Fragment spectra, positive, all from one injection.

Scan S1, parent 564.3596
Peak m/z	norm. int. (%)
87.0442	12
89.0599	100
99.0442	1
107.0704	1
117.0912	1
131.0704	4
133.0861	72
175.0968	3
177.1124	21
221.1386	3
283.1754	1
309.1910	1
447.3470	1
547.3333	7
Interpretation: Putatively dodecaethylene glycol (C24H50O13, [M+NH4]+): C(COCCOCCOCCOCCOCCOCCOCCO)OCCOCCOCCOCCO. Class: Organic oxygen compounds > Organooxygen compounds. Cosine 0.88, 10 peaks. RT 4.4 min.
Peaks:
87.0442 C4H7O2+
89.0599 C4H9O2+ (piece *CCOCCO)
117.0912 C6H13O2+
131.0704 C6H11O3+
175.0968 C8H15O4+
221.1386 C10H21O5+ (piece *CCOCCOCCOCCOCCO)
309.1910 C14H29O7+ (piece *CCOCCOCCOCCOCCOCCOCCO)
547.3333 C24H51O13+ loss of NH3

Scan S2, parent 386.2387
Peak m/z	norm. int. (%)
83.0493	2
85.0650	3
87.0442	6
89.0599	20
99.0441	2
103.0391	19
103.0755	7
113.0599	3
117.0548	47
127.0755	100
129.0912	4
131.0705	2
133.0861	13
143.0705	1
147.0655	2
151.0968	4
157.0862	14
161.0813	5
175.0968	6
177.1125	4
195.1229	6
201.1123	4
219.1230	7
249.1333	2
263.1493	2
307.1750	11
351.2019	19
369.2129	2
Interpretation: Ion C16H36NO9+, likely [M+NH4]+ of C16H32O9; structure open. RT 4.2 min.
Peaks:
87.0442 C4H7O2+
89.0599 C4H9O2+
103.0391 C4H7O3+
103.0755 C5H11O2+
117.0548 C5H9O3+
127.0755 C7H11O2+
151.0968 C6H15O4+
157.0862 C8H13O3+
161.0813 C7H13O4+
175.0968 C8H15O4+
195.1229 C8H19O5+ loss of C8H17NO4
201.1123 C10H17O4+ loss of C6H19NO5
307.1750 C14H27O7+ loss of C2H9NO2
351.2019 C16H31O8+ loss of H2O + NH3

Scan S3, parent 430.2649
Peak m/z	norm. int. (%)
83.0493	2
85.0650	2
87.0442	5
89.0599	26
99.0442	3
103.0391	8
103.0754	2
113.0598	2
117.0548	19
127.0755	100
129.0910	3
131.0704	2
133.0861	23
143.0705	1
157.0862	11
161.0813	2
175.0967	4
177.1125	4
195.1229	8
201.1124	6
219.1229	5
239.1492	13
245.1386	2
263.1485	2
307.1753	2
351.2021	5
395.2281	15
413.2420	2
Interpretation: Ion C18H40NO10+, likely [M+NH4]+ of C18H36O10; structure open. RT 4.4 min.
Peaks:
87.0442 C4H7O2+
89.0599 C4H9O2+
103.0391 C4H7O3+
117.0548 C5H9O3+
127.0755 C7H11O2+
157.0862 C8H13O3+
175.0967 C8H15O4+
195.1229 C8H19O5+
201.1124 C10H17O4+
219.1229 C10H19O5+
239.1492 C10H23O6+ loss of C8H17NO4
351.2021 C16H31O8+ loss of C2H9NO2
395.2281 C18H35O9+ loss of H2O + NH3

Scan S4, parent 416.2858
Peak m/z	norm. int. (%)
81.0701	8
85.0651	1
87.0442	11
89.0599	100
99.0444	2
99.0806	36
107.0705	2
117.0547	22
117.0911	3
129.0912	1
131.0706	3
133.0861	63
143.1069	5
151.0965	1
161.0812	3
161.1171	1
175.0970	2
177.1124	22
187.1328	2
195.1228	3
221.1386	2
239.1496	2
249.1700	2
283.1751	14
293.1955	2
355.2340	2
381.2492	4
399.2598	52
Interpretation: Ion C18H42NO9+, likely [M+NH4]+ of C18H38O9; structure open. RT 4.4 min.
Peaks:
81.0701 C6H9+
87.0442 C4H7O2+
89.0599 C4H9O2+
99.0806 C6H11O+
117.0547 C5H9O3+
143.1069 C8H15O2+
283.1751 C12H27O7+ loss of C6H15NO2
399.2598 C18H39O9+ loss of NH3

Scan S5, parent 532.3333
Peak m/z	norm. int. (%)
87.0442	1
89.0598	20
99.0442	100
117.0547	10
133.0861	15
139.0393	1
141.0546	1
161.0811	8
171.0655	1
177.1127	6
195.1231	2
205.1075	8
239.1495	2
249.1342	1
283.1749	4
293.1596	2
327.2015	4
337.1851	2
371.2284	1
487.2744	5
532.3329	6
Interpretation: Ion C23H50NO12+, likely [M+NH4]+ of C23H46O12; structure open. RT 4.3 min.
Peaks:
89.0598 C4H9O2+
99.0442 C5H7O2+
117.0547 C5H9O3+
161.0811 C7H13O4+
205.1075 C9H17O5+
327.2015 C14H31O8+
487.2744 C21H43O12+ loss of C2H7N
532.3329 precursor

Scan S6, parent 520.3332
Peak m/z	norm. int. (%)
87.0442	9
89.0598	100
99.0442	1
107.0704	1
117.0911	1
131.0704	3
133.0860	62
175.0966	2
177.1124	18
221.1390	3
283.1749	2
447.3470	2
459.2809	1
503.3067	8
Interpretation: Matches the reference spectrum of undecaethylene glycol. Formula C22H46O12, ion [M+NH4]+, structure OCCOCCOCCOCCOCCOCCOCCOCCOCCOCCOCCO. Belongs to Organooxygen compounds. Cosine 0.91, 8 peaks. RT 4.2 min.
Peaks:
87.0442 C4H7O2+
89.0598 C4H9O2+ (piece *CCOCCO)
131.0704 C6H11O3+
175.0966 C8H15O4+
221.1390 C10H21O5+ (piece *CCOCCOCCOCCOCCO)
503.3067 C22H47O12+ loss of NH3

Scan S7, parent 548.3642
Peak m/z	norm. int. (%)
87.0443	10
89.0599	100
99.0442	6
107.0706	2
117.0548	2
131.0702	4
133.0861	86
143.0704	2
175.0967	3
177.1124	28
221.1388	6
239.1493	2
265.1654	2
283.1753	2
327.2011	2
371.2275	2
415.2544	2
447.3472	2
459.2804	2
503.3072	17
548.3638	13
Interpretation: Ion C24H54NO12+, likely [M+NH4]+ of C24H50O12; structure open. Likely class: Organooxygen compounds. RT 4.3 min.
Chance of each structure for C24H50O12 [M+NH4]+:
CCOCCOCCOCCOCCOCCOCCOCCOCCOCCOCCOCCO (in silico) (0.13)
not listed (0.87)
Peaks:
87.0443 C4H7O2+
89.0599 C4H9O2+
99.0442 C5H7O2+
131.0702 C6H11O3+
221.1388 C10H21O5+
503.3072 C22H47O12+ loss of C2H7N
548.3638 precursor

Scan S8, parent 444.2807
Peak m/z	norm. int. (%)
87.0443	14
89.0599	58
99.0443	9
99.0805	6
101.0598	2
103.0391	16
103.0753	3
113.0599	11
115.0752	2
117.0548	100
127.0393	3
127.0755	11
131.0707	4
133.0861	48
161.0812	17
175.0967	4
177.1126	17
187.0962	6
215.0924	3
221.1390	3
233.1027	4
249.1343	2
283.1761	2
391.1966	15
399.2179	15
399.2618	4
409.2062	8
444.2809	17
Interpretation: Ion C19H42NO10+, likely [M+NH4]+ of C19H38O10; structure open. Likely class: Carboxylic acids and derivatives. RT 4.3 min.
Chance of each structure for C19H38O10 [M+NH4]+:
CCOC(=O)CCOCCOCCOCCOCCOCCOCCOCCO (0.30)
CCOCCOCCOCCOCCOCCOCCOCCOCC(=O)OC (0.22)
not listed (0.48)
Peaks:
87.0443 C4H7O2+
89.0599 C4H9O2+
99.0443 C5H7O2+
99.0805 C6H11O+
103.0391 C4H7O3+
113.0599 C6H9O2+
117.0548 C5H9O3+
127.0755 C7H11O2+
131.0707 C6H11O3+
161.0812 C7H13O4+
175.0967 C8H15O4+
187.0962 C9H15O4+
444.2809 precursor

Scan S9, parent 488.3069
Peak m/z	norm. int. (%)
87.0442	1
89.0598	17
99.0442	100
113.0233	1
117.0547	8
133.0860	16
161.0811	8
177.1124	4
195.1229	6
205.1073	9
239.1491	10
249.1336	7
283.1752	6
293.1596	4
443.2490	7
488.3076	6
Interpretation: Ion formula probably C21H46NO11+. This ion alone may not settle the call. RT 4.1 min.
Peaks:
89.0598 C4H9O2+
99.0442 C5H7O2+
117.0547 C5H9O3+
161.0811 C7H13O4+
195.1229 C8H19O5+
205.1073 C9H17O5+
239.1491 C10H23O6+
249.1336 C11H21O6+
283.1752 C12H27O7+
443.2490 C19H39O11+ loss of C2H7N
488.3076 precursor

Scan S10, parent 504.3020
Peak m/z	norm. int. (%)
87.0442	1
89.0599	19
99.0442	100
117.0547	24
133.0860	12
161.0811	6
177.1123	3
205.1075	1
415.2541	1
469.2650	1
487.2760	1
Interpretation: Ion C21H46NO12+, likely [M+NH4]+ of C21H42O12; structure open. Likely class: Carboxylic acids and derivatives. RT 4.3 min.
Chance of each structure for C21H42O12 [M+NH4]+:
O=C(O)CCOCCOCCOCCOCCOCCOCCOCCOCCOCCO (0.26)
O=C(CCOCCOCCOCCOCCOCCOCCOCCOCCO)OCCO (in silico) (0.07)
not listed (0.67)
Peaks:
89.0599 C4H9O2+
99.0442 C5H7O2+
117.0547 C5H9O3+
161.0811 C7H13O4+

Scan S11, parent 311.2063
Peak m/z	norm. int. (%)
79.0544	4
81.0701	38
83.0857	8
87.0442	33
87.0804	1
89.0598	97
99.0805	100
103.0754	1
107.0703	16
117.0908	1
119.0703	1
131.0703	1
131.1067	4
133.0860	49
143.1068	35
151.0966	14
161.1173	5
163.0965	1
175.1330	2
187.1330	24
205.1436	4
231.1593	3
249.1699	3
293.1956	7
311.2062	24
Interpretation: Ion C14H31O7+, likely [M+H]+ of C14H30O7; structure open. RT 4.1 min.
Peaks:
81.0701 C6H9+
83.0857 C6H11+
87.0442 C4H7O2+
89.0598 C4H9O2+
99.0805 C6H11O+
107.0703 C4H11O3+
131.1067 C7H15O2+ loss of C7H16O5
143.1068 C8H15O2+ loss of C6H16O5
151.0966 C6H15O4+ loss of C8H16O3
161.1173 C8H17O3+ loss of C6H14O4
293.1956 C14H29O6+ loss of H2O
311.2062 precursor

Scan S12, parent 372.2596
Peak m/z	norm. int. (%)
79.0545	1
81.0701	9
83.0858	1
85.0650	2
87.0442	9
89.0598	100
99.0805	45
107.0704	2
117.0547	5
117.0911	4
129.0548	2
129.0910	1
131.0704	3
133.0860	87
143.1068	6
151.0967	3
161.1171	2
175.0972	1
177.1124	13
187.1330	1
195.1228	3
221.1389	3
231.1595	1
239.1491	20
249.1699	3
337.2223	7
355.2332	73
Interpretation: Ion C16H38NO8+, likely [M+NH4]+ of C16H34O8; structure open. RT 4.1 min.
Peaks:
81.0701 C6H9+
87.0442 C4H7O2+
89.0598 C4H9O2+
99.0805 C6H11O+
117.0547 C5H9O3+
143.1068 C8H15O2+
239.1491 C10H23O6+ loss of C6H15NO2
337.2223 C16H33O7+ loss of H2O + NH3
355.2332 C16H35O8+ loss of NH3

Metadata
Source given for the study: environmental samples
MS platform: Q Exactive
Material: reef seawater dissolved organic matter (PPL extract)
Setting: coral reef, Moorea
Extract: solid-phase extraction (PPL)
Title: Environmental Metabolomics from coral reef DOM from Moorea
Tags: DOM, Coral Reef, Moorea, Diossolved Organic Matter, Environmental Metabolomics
